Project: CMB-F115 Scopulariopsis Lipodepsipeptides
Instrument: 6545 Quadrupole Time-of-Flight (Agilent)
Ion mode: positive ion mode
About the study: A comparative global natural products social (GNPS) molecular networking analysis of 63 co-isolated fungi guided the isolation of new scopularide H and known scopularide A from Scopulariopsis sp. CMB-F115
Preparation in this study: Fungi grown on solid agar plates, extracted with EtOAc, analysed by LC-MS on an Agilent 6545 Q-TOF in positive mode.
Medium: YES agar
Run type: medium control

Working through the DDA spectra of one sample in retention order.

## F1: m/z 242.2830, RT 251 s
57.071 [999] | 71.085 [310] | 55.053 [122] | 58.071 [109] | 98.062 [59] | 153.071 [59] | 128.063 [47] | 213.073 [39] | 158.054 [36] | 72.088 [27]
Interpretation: Composition C16H36N+; not identified further. Class: Organonitrogen compounds. Estimated probability 1.00.
Assigned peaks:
- m/z 55.053 C4H7+
- m/z 57.071 C4H9+
- m/z 71.085 C5H11+

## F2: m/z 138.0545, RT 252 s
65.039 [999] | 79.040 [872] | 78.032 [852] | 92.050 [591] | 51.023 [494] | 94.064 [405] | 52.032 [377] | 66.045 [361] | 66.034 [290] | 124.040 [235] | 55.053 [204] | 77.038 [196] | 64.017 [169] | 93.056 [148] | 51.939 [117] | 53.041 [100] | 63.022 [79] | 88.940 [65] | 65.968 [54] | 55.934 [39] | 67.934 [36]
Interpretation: Composition C7H8NO2+; not identified further. Class: Pyridines and derivatives. Estimated probability 1.00.
Assigned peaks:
- m/z 51.023 C4H3+ loss of C3H5NO2
- m/z 63.022 C5H3+ loss of C2H5NO2
- m/z 64.017 C4H2N+ loss of C3H6O2
- m/z 65.039 C5H5+ loss of C2H3NO2
- m/z 66.034 C4H4N+ loss of C3H4O2
- m/z 77.038 C6H5+ loss of CH3NO2
- m/z 78.032 C5H4N+ loss of C2H4O2
- m/z 92.050 C6H6N+ loss of CH2O2
- m/z 94.064 C6H8N+ loss of CO2
- m/z 124.040 C6H6NO2+ loss of CH2

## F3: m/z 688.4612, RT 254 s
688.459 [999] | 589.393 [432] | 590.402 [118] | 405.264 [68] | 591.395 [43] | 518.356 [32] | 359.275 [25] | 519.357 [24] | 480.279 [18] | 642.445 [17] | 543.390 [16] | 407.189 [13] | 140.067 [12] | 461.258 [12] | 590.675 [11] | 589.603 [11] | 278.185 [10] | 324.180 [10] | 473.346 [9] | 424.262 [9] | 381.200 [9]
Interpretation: No annotation.

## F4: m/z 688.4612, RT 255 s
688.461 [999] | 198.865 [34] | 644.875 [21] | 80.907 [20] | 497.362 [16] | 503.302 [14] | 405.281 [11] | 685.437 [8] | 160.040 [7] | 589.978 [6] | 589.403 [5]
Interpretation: No confident match or formula.

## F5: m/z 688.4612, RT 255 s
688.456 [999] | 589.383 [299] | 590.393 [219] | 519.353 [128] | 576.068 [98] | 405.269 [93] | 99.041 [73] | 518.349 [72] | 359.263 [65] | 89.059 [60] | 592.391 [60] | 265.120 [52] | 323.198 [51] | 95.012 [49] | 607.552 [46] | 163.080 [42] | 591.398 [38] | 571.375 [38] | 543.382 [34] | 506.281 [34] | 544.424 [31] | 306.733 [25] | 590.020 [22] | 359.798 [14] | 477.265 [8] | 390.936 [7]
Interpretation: Not annotated.
